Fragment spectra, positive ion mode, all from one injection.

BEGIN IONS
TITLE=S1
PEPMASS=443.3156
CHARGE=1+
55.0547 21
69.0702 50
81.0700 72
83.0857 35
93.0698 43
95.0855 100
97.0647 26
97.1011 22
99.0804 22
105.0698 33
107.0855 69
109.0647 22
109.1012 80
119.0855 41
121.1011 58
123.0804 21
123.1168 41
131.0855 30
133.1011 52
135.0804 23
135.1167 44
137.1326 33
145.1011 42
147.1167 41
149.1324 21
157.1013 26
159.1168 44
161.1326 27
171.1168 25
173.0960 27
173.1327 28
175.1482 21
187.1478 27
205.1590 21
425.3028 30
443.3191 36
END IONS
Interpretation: The ion is C28H43O4+. Estimated probability 1.00. Elutes at 308 s.
Assigned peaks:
  443.3191 precursor
  205.1590 C14H21O+
  187.1478 C14H19+
  175.1482 C13H19+
  173.0960 C12H13O+
  171.1168 C13H15+
  149.1324 C11H17+
  137.1326 C10H17+
  119.0855 C9H11+
  109.1012 C8H13+
  109.0647 C7H9O+
  107.0855 C8H11+
  105.0698 C8H9+
  99.0804 C6H11O+
  97.1011 C7H13+
  97.0647 C6H9O+
  95.0855 C7H11+
  93.0698 C7H9+
  83.0857 C6H11+
  81.0700 C6H9+
  69.0702 C5H9+
  55.0547 C4H7+

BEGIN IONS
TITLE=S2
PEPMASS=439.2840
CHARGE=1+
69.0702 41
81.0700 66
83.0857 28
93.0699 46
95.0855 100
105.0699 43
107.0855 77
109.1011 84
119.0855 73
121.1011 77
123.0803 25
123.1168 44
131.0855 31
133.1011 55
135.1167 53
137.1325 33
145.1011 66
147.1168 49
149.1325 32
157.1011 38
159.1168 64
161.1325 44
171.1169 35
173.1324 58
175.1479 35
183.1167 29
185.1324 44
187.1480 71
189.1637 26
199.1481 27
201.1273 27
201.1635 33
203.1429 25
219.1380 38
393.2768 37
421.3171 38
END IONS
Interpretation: The ion is C28H39O4+. Estimated probability 0.93. Elutes at 309 s.
Assigned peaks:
  219.1380 C14H19O2+
  203.1429 C14H19O+
  201.1635 C15H21+
  201.1273 C14H17O+
  199.1481 C15H19+
  189.1637 C14H21+
  187.1480 C14H19+
  185.1324 C14H17+
  183.1167 C14H15+
  175.1479 C13H19+
  171.1169 C13H15+
  149.1325 C11H17+
  137.1325 C10H17+
  119.0855 C9H11+
  109.1011 C8H13+
  107.0855 C8H11+
  105.0699 C8H9+
  95.0855 C7H11+
  93.0699 C7H9+
  83.0857 C6H11+
  81.0700 C6H9+
  69.0702 C5H9+

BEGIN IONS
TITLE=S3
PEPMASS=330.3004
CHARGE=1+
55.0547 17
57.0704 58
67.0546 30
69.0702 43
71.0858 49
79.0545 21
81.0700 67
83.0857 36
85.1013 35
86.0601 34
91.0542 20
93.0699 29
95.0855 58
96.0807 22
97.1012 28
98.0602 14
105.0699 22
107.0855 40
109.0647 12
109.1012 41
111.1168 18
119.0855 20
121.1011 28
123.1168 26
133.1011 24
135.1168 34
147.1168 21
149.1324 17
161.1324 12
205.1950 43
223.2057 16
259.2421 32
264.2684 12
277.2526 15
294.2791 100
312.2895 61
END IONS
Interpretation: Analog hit: SPB 17:1;O2 | [M+H]+ | delta +44.0262 | +C2H4O. Formula C19H39NO3, [M+H]+. The scaffold is a hypothesis. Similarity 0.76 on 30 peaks. Elutes at 311 s.
Assigned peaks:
  312.2895 C19H38NO2+ loss of H2O
  294.2791 C19H36NO+ loss of 2 H2O
  149.1324 C11H17+
  111.1168 C8H15+
  109.1012 C8H13+
  107.0855 C8H11+
  97.1012 C7H13+
  96.0807 C6H10N+
  95.0855 C7H11+
  93.0699 C7H9+
  91.0542 C7H7+
  86.0601 C4H8NO+
  85.1013 C6H13+
  83.0857 C6H11+
  81.0700 C6H9+
  79.0545 C6H7+
  71.0858 C5H11+
  69.0702 C5H9+
  67.0546 C5H7+
  57.0704 C4H9+
  55.0547 C4H7+

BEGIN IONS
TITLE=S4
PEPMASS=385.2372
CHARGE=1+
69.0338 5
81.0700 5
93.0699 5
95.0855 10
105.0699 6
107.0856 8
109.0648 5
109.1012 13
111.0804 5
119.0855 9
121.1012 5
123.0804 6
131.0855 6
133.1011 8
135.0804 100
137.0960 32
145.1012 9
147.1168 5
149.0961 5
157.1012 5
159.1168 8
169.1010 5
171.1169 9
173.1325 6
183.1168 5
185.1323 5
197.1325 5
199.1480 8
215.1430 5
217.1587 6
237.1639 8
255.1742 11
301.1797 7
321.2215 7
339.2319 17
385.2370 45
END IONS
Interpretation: The ion is C24H33O4+. Estimated probability 1.00. Elutes at 313 s.
Assigned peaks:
  385.2370 precursor
  339.2319 C23H31O2+ loss of CH2O2
  321.2215 C23H29O+ loss of CH2O2 + H2O
  301.1797 C19H25O3+ loss of C5H8O
  255.1742 C18H23O+
  237.1639 C18H21+
  217.1587 C15H21O+
  215.1430 C15H19O+
  199.1480 C15H19+
  197.1325 C15H17+
  185.1323 C14H17+
  183.1168 C14H15+
  171.1169 C13H15+
  169.1010 C13H13+
  149.0961 C10H13O+
  137.0960 C9H13O+
  119.0855 C9H11+
  111.0804 C7H11O+
  109.1012 C8H13+
  109.0648 C7H9O+
  107.0856 C8H11+
  105.0699 C8H9+
  95.0855 C7H11+
  93.0699 C7H9+
  81.0700 C6H9+
  69.0338 C4H5O+

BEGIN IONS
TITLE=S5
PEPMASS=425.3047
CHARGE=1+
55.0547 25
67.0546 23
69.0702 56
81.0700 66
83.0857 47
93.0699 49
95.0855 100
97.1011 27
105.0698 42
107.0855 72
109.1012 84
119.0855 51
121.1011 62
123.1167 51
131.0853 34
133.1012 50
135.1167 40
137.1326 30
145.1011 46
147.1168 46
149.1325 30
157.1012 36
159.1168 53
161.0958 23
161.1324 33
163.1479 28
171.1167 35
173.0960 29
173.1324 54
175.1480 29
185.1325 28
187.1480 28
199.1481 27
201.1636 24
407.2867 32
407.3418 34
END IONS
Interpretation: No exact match. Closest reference: enoxolone, CC1(C(=O)O)CCC2(C)CCC3(C)C(=CC(=O)C4C5(C)CCC(O)C(C)(C)C5CCC43C)C2C1 ([M+H-H2O]+ 453.3363), shifted by -28.0313 (-C2H4). That gives C28H41O3+. The formula is firmer than the structure. Elutes at 314 s.
Assigned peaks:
  201.1636 C15H21+
  199.1481 C15H19+
  187.1480 C14H19+
  185.1325 C14H17+
  175.1480 C13H19+
  171.1167 C13H15+
  163.1479 C12H19+
  161.0958 C11H13O+
  149.1325 C11H17+
  119.0855 C9H11+
  109.1012 C8H13+
  107.0855 C8H11+
  105.0698 C8H9+
  95.0855 C7H11+
  93.0699 C7H9+
  83.0857 C6H11+
  81.0700 C6H9+
  69.0702 C5H9+
  67.0546 C5H7+
  55.0547 C4H7+

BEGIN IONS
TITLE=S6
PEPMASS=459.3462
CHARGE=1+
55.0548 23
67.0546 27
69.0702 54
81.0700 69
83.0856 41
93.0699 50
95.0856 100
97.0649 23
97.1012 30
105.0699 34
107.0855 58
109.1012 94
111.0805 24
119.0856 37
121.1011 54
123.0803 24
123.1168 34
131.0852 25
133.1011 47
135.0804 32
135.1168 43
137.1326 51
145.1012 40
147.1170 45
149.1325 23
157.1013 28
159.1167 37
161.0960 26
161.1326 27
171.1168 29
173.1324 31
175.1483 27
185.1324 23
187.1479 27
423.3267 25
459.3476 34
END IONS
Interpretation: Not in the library, but it fragments like Ergosterol peroxide (CC(C)C(C)C=CC(C)C1CCC2C1(C)CCC1C23C=CC2(CC(O)CCC12C)OO3) offset by +30.0106 = +CH2O. Ion C29H47O4+, neutral C29H46O4. The link is tentative. Elutes at 314 s.
Assigned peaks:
  459.3476 precursor
  423.3267 C29H43O2+ loss of 2 H2O
  187.1479 C14H19+
  175.1483 C13H19+
  171.1168 C13H15+
  161.0960 C11H13O+
  149.1325 C11H17+
  137.1326 C10H17+
  119.0856 C9H11+
  111.0805 C7H11O+
  109.1012 C8H13+
  107.0855 C8H11+
  105.0699 C8H9+
  97.1012 C7H13+
  97.0649 C6H9O+
  95.0856 C7H11+
  93.0699 C7H9+
  83.0856 C6H11+
  81.0700 C6H9+
  69.0702 C5H9+
  67.0546 C5H7+
  55.0548 C4H7+

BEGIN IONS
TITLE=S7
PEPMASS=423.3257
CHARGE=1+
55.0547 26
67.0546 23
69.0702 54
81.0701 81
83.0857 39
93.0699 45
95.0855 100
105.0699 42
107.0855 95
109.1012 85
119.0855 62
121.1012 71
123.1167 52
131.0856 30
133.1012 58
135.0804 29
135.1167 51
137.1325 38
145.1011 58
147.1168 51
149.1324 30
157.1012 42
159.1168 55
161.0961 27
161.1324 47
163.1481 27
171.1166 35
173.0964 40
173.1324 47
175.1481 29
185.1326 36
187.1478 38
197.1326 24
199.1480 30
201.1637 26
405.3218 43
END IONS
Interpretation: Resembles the [M+H-H2O]+ spectrum of enoxolone (CC1(C(=O)O)CCC2(C)CCC3(C)C(=CC(=O)C4C5(C)CCC(O)C(C)(C)C5CCC43C)C2C1, m/z 453.3363); the precursor differs by -CH2O. That gives C29H43O2+. The scaffold is a hypothesis. Elutes at 319 s.
Assigned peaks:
  201.1637 C15H21+
  199.1480 C15H19+
  187.1478 C14H19+
  185.1326 C14H17+
  175.1481 C13H19+
  171.1166 C13H15+
  163.1481 C12H19+
  161.0961 C11H13O+
  149.1324 C11H17+
  119.0855 C9H11+
  109.1012 C8H13+
  107.0855 C8H11+
  105.0699 C8H9+
  95.0855 C7H11+
  93.0699 C7H9+
  83.0857 C6H11+
  81.0701 C6H9+
  69.0702 C5H9+
  67.0546 C5H7+
  55.0547 C4H7+

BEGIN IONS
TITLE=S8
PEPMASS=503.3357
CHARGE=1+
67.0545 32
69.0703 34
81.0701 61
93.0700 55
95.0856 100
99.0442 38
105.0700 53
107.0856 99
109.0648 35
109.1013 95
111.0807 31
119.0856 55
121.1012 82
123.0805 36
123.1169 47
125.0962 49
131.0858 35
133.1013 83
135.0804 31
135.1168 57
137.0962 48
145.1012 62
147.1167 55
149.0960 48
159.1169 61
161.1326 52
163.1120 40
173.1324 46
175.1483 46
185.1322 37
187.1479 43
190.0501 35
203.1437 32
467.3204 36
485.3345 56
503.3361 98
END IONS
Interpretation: The ion is C30H47O6+. Estimated probability 0.99. Elutes at 320 s.
Assigned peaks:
  503.3361 precursor
  203.1437 C14H19O+
  187.1479 C14H19+
  185.1322 C14H17+
  175.1483 C13H19+
  163.1120 C11H15O+
  149.0960 C10H13O+
  137.0962 C9H13O+
  125.0962 C8H13O+
  119.0856 C9H11+
  111.0807 C7H11O+
  109.1013 C8H13+
  109.0648 C7H9O+
  107.0856 C8H11+
  105.0700 C8H9+
  99.0442 C5H7O2+
  95.0856 C7H11+
  93.0700 C7H9+
  81.0701 C6H9+
  69.0703 C5H9+
  67.0545 C5H7+

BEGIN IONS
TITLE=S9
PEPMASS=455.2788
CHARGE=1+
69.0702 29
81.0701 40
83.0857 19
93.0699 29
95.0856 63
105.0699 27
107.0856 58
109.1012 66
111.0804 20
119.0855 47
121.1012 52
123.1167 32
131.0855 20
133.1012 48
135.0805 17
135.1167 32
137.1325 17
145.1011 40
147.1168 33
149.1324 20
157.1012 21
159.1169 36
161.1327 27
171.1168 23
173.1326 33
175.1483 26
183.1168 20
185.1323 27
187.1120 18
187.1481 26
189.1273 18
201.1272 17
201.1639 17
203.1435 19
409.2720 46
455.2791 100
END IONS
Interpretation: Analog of 5-[5-(acetyloxymethyl)-1,2,4a-trimethyl-7-oxo-3,4,8,8a-tetrahydro-2H-naphthalen-1-yl]-3-methylpentanoic acid (CC(=O)OCC1=CC(=O)CC2C1(C)CCC(C)C2(C)CCC(C)CC(=O)O); mass difference +76.0313, +C6H4. Ion C28H39O5+, neutral C28H38O5. The scaffold is a hypothesis. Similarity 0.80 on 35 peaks. Elutes at 323 s.
Assigned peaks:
  455.2791 precursor
  203.1435 C14H19O+
  189.1273 C13H17O+
  187.1481 C14H19+
  185.1323 C14H17+
  183.1168 C14H15+
  175.1483 C13H19+
  171.1168 C13H15+
  149.1324 C11H17+
  119.0855 C9H11+
  109.1012 C8H13+
  107.0856 C8H11+
  105.0699 C8H9+
  95.0856 C7H11+
  93.0699 C7H9+
  83.0857 C6H11+
  81.0701 C6H9+
  69.0702 C5H9+

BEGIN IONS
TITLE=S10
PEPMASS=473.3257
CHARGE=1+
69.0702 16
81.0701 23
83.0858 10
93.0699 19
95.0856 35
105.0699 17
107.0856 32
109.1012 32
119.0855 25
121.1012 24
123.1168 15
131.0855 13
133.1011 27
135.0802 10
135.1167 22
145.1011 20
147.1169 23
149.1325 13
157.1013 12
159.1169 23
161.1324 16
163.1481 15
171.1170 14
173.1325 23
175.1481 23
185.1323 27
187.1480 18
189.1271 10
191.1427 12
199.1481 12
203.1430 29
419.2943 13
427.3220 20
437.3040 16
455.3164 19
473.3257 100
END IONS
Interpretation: The ion is C29H45O5+. Estimated probability 0.99. Elutes at 323 s.
Assigned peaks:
  473.3257 precursor
  455.3164 C29H43O4+ loss of H2O
  437.3040 C29H41O3+ loss of 2 H2O
  427.3220 C28H43O3+ loss of CH2O2
  419.2943 C29H39O2+ loss of 3 H2O
  203.1430 C14H19O+
  199.1481 C15H19+
  191.1427 C13H19O+
  189.1271 C13H17O+
  187.1480 C14H19+
  185.1323 C14H17+
  175.1481 C13H19+
  171.1170 C13H15+
  163.1481 C12H19+
  149.1325 C11H17+
  119.0855 C9H11+
  109.1012 C8H13+
  107.0856 C8H11+
  105.0699 C8H9+
  95.0856 C7H11+
  93.0699 C7H9+
  83.0858 C6H11+
  81.0701 C6H9+
  69.0702 C5H9+

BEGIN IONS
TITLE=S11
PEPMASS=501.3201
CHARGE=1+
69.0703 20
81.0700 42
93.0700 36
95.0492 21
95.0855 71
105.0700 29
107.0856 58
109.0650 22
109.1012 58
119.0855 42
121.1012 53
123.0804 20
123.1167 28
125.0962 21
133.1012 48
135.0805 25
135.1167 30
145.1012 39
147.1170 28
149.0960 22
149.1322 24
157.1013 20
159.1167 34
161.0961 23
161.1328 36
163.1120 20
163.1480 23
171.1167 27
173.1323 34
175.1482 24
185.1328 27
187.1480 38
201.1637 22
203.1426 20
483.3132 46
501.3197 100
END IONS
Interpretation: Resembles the [M+H]+ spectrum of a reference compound (CC1(C(=O)O)CCC2(C)CCC3(C)C(=C2C1)CC(=O)C1C2(C)CCC(=O)C(C)(C)C2CCC13C, m/z 469.3312); the precursor differs by +O2. That gives C30H44O6 ([M+H]+). Most simply two more oxygens, position undetermined. The scaffold is a hypothesis. Elutes at 324 s.
Assigned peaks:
  501.3197 precursor
  187.1480 C14H19+
  175.1482 C13H19+
  171.1167 C13H15+
  163.1480 C12H19+
  163.1120 C11H15O+
  161.0961 C11H13O+
  149.1322 C11H17+
  149.0960 C10H13O+
  119.0855 C9H11+
  109.1012 C8H13+
  109.0650 C7H9O+
  107.0856 C8H11+
  105.0700 C8H9+
  95.0855 C7H11+
  93.0700 C7H9+
  81.0700 C6H9+
  69.0703 C5H9+

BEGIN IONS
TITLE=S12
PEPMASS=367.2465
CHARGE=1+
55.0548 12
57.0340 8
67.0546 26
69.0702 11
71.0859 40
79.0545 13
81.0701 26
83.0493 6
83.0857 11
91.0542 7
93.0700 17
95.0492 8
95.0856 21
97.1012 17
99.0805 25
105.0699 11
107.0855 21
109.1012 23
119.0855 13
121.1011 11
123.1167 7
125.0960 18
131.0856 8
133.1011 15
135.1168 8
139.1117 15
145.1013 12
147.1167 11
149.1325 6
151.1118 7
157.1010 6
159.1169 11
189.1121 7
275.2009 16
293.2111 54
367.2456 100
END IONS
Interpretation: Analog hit: FA 18:2;O3 | [M+H-H2O]+ | delta +56.0262 | +C3H4O. Ion formula C21H35O5+. The scaffold is a hypothesis. Elutes at 325 s.
Assigned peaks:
  367.2456 precursor
  293.2111 C18H29O3+ loss of C3H6O2
  275.2009 C18H27O2+ loss of C3H8O3
  151.1118 C10H15O+
  149.1325 C11H17+
  139.1117 C9H15O+
  125.0960 C8H13O+
  119.0855 C9H11+
  109.1012 C8H13+
  107.0855 C8H11+
  105.0699 C8H9+
  97.1012 C7H13+
  95.0856 C7H11+
  95.0492 C6H7O+
  93.0700 C7H9+
  91.0542 C7H7+
  83.0857 C6H11+
  83.0493 C5H7O+
  81.0701 C6H9+
  79.0545 C6H7+
  69.0702 C5H9+
  67.0546 C5H7+
  55.0548 C4H7+

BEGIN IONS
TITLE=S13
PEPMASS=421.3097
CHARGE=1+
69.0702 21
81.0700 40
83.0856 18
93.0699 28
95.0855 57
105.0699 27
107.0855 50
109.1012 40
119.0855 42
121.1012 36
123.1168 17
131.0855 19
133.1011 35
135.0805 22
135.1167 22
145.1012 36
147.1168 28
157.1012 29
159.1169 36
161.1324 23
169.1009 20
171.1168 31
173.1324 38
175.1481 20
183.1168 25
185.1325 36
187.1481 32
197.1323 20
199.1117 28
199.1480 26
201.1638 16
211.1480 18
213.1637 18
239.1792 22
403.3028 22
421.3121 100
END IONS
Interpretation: The ion is C29H41O2+. Estimated probability 1.00. Elutes at 326 s.
Assigned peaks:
  421.3121 precursor
  239.1792 C18H23+
  213.1637 C16H21+
  211.1480 C16H19+
  201.1638 C15H21+
  199.1480 C15H19+
  199.1117 C14H15O+
  197.1323 C15H17+
  187.1481 C14H19+
  185.1325 C14H17+
  183.1168 C14H15+
  175.1481 C13H19+
  171.1168 C13H15+
  169.1009 C13H13+
  119.0855 C9H11+
  109.1012 C8H13+
  107.0855 C8H11+
  105.0699 C8H9+
  95.0855 C7H11+
  93.0699 C7H9+
  83.0856 C6H11+
  81.0700 C6H9+
  69.0702 C5H9+

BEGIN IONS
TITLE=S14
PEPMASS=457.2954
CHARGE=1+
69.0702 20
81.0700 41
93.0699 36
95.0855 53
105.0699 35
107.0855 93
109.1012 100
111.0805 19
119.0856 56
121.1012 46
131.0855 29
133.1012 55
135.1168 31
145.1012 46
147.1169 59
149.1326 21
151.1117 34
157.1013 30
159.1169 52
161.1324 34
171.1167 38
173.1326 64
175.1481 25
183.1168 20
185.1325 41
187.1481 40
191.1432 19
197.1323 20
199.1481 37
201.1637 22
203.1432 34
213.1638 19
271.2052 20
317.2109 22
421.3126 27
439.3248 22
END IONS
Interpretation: The ion is C28H41O5+. Estimated probability 0.99. Elutes at 326 s.
Assigned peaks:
  317.2109 C20H29O3+
  271.2052 C19H27O+
  213.1638 C16H21+
  203.1432 C14H19O+
  201.1637 C15H21+
  199.1481 C15H19+
  197.1323 C15H17+
  191.1432 C13H19O+
  187.1481 C14H19+
  185.1325 C14H17+
  183.1168 C14H15+
  175.1481 C13H19+
  171.1167 C13H15+
  151.1117 C10H15O+
  149.1326 C11H17+
  119.0856 C9H11+
  111.0805 C7H11O+
  109.1012 C8H13+
  107.0855 C8H11+
  105.0699 C8H9+
  95.0855 C7H11+
  93.0699 C7H9+
  81.0700 C6H9+
  69.0702 C5H9+

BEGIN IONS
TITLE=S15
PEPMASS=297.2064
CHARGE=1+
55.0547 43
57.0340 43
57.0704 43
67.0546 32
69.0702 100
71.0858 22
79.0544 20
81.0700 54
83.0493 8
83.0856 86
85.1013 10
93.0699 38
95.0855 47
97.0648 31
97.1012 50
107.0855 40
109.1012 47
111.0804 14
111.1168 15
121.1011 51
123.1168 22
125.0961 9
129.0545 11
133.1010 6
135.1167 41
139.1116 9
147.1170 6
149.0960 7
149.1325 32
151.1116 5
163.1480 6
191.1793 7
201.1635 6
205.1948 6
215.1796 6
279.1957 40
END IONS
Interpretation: The ion is C17H29O4+. Estimated probability 0.91. Elutes at 328 s.
Assigned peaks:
  279.1957 C17H27O3+ loss of H2O
  215.1796 C16H23+ loss of CH6O4
  205.1948 C15H25+ loss of C2H4O4
  201.1635 C15H21+ loss of C2H8O4
  191.1793 C14H23+
  163.1480 C12H19+
  151.1116 C10H15O+
  149.1325 C11H17+
  149.0960 C10H13O+
  139.1116 C9H15O+
  129.0545 C6H9O3+
  125.0961 C8H13O+
  111.1168 C8H15+
  111.0804 C7H11O+
  109.1012 C8H13+
  107.0855 C8H11+
  97.1012 C7H13+
  97.0648 C6H9O+
  95.0855 C7H11+
  93.0699 C7H9+
  85.1013 C6H13+
  83.0856 C6H11+
  83.0493 C5H7O+
  81.0700 C6H9+
  79.0544 C6H7+
  71.0858 C5H11+
  69.0702 C5H9+
  67.0546 C5H7+
  57.0704 C4H9+
  57.0340 C3H5O+
  55.0547 C4H7+

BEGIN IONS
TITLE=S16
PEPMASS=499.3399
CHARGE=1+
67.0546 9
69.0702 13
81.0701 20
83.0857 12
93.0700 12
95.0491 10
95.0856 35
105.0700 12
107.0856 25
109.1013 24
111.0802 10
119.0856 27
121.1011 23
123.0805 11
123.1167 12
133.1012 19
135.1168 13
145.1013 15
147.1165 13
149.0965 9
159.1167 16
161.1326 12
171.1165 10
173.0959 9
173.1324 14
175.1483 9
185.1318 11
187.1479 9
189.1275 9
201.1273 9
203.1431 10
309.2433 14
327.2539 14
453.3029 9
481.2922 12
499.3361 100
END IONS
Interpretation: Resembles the [M+H-H2O]+ spectrum of alisol A 24-acetate (CC(=O)OC(C(O)CC(C)C1=C2CC(O)C3C4(C)CCC(=O)C(C)(C)C4CCC3(C)C2(C)CC1)C(C)(C)O, m/z 515.3731); the precursor differs by -CH4. That gives C31H47O5+. Treat the relationship as a lead only. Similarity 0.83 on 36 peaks. Elutes at 330 s.
Assigned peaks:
  499.3361 precursor
  187.1479 C14H19+
  185.1318 C14H17+
  175.1483 C13H19+
  171.1165 C13H15+
  149.0965 C10H13O+
  119.0856 C9H11+
  111.0802 C7H11O+
  109.1013 C8H13+
  107.0856 C8H11+
  105.0700 C8H9+
  95.0856 C7H11+
  95.0491 C6H7O+
  93.0700 C7H9+
  81.0701 C6H9+
  69.0702 C5H9+
  67.0546 C5H7+

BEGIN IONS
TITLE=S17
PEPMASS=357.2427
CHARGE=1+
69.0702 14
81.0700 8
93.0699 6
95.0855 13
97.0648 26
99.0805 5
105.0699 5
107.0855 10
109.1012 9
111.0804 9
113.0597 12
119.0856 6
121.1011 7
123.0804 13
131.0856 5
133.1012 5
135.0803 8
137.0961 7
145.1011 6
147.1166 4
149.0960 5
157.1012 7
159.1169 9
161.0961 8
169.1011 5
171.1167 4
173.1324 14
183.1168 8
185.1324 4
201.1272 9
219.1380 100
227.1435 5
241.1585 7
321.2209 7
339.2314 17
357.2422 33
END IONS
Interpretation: The ion is C23H33O3+. Estimated probability 0.97. Elutes at 331 s.
Assigned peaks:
  357.2422 precursor
  339.2314 C23H31O2+ loss of H2O
  321.2209 C23H29O+ loss of 2 H2O
  241.1585 C17H21O+
  227.1435 C16H19O+
  219.1380 C14H19O2+
  201.1272 C14H17O+
  185.1324 C14H17+
  183.1168 C14H15+
  171.1167 C13H15+
  169.1011 C13H13+
  161.0961 C11H13O+
  149.0960 C10H13O+
  137.0961 C9H13O+
  119.0856 C9H11+
  113.0597 C6H9O2+
  111.0804 C7H11O+
  109.1012 C8H13+
  107.0855 C8H11+
  105.0699 C8H9+
  99.0805 C6H11O+
  97.0648 C6H9O+
  95.0855 C7H11+
  93.0699 C7H9+
  81.0700 C6H9+
  69.0702 C5H9+

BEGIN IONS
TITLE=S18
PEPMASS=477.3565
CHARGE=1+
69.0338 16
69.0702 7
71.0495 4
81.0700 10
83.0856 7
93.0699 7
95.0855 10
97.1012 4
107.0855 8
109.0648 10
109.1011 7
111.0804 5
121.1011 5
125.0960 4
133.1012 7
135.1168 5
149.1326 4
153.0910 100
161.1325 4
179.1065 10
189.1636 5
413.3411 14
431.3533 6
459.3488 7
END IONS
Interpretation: The ion is C29H49O5+. Estimated probability 0.92. Elutes at 332 s.
Assigned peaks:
  431.3533 C28H47O3+ loss of CH2O2
  413.3411 C28H45O2+ loss of CH2O2 + H2O
  189.1636 C14H21+
  179.1065 C11H15O2+
  153.0910 C9H13O2+
  149.1326 C11H17+
  125.0960 C8H13O+
  111.0804 C7H11O+
  109.1011 C8H13+
  109.0648 C7H9O+
  107.0855 C8H11+
  97.1012 C7H13+
  95.0855 C7H11+
  93.0699 C7H9+
  83.0856 C6H11+
  81.0700 C6H9+
  71.0495 C4H7O+
  69.0702 C5H9+
  69.0338 C4H5O+

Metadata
Source given for the study: environmental samples
Acquired on: Q Exactive
Method: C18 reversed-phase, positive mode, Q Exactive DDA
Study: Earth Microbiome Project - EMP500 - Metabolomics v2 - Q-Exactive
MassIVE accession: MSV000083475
